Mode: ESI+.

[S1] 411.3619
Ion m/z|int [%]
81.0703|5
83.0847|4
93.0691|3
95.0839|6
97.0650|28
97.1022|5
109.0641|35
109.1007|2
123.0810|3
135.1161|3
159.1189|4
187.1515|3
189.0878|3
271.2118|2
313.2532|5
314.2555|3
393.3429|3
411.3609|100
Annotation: C29H47O+; most likely C29H46O as [M+H]+. No structure assigned. tR 519 s.
Candidates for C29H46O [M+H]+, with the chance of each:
  Stigmasta-4,22-dien-3-one, CCC(C=CC(C)C1CCC2C3CCC4=CC(=O)CCC4(C)C3CCC12C)C(C)C, p=0.21
  C=C(CCC(C)C1CCC2C3CCC4=CC(=O)CCC4(C)C3CCC12C)C(C)CC, p=0.03
  other, p=0.76
Peak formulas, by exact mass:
  411.3609: precursor
  135.1161: C10H15+
  123.0810: C8H11O+
  109.1007: C8H13+
  109.0641: C7H9O+
  97.0650: C6H9O+
  93.0691: C7H9+
  83.0847: C6H11+
  81.0703: C6H9+

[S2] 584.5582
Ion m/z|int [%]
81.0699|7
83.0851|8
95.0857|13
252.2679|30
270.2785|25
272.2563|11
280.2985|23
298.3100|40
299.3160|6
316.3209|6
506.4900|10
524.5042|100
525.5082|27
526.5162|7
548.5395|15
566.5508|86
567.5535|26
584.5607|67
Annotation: [M+H]+ of Cer 36:0;O3, C36H73NO4. tR 523 s.
Peak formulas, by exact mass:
  584.5607: precursor
  566.5508: C36H72NO3+ (H2O lost)
  548.5395: C36H70NO2+ (2 H2O lost)
  526.5162: C33H68NO3+ (C3H6O lost)
  524.5042: C33H66NO3+ (C3H8O lost)
  506.4900: C33H64NO2+ (C3H10O2 lost)
  316.3209: C19H42NO2+
  298.3100: C19H40NO+
  280.2985: C19H38N+
  270.2785: C17H36NO+
  252.2679: C17H34N+
  95.0857: C7H11+
  83.0851: C6H11+
  81.0699: C6H9+

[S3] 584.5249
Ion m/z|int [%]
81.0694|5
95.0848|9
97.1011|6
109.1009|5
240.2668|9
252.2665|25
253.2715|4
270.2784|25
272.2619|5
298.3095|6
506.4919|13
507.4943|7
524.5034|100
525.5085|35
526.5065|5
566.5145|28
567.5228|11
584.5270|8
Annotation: C35H70NO5+; most likely C35H69NO5 as [M+H]+. No structure assigned. tR 525 s.
Peak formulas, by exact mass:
  584.5270: precursor
  566.5145: C35H68NO4+ (H2O lost)
  524.5034: C33H66NO3+ (C2H4O2 lost)
  506.4919: C33H64NO2+ (C2H6O3 lost)
  298.3095: C19H40NO+
  270.2784: C17H36NO+
  109.1009: C8H13+
  97.1011: C7H13+
  95.0848: C7H11+
  81.0694: C6H9+

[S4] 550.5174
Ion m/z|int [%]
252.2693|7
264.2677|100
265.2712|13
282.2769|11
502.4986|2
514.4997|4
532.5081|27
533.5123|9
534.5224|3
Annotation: ceramide; Cer 18:1;O2/17:1; C35H67NO3; [M+H]+. Double-bond positions are not determined. tR 535 s.
Peak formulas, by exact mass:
  532.5081: C35H66NO2+ (H2O lost)
  264.2677: C18H34N+

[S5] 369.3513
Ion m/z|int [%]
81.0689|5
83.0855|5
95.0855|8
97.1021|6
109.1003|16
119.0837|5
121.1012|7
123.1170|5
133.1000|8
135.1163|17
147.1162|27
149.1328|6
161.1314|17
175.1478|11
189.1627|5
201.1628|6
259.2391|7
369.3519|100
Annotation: Composition C27H45+; not identified further. Likely class: Steroids and steroid derivatives. tR 545 s.
Peak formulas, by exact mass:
  369.3519: precursor
  201.1628: C15H21+
  189.1627: C14H21+
  175.1478: C13H19+
  161.1314: C12H17+
  149.1328: C11H17+
  147.1162: C11H15+
  135.1163: C10H15+
  133.1000: C10H13+
  123.1170: C9H15+
  121.1012: C9H13+
  109.1003: C8H13+
  95.0855: C7H11+
  83.0855: C6H11+
  81.0689: C6H9+

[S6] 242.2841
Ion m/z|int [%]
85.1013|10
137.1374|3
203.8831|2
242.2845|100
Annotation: Composition C16H36N+; not identified further. tR 731 s.
Peak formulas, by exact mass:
  242.2845: precursor
  85.1013: C6H13+

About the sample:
Sample origin: Homo sapiens
Acquired on: maXis
Study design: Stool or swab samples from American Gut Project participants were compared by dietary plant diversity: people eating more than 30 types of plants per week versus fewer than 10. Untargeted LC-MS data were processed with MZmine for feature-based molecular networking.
Run details: treatment: diet with more than 30 types of plants; method: maXis QTOF LC-MS
Project: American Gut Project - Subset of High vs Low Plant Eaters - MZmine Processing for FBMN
Keywords: Metabolomics, Feature Based Molecular Networking
MassIVE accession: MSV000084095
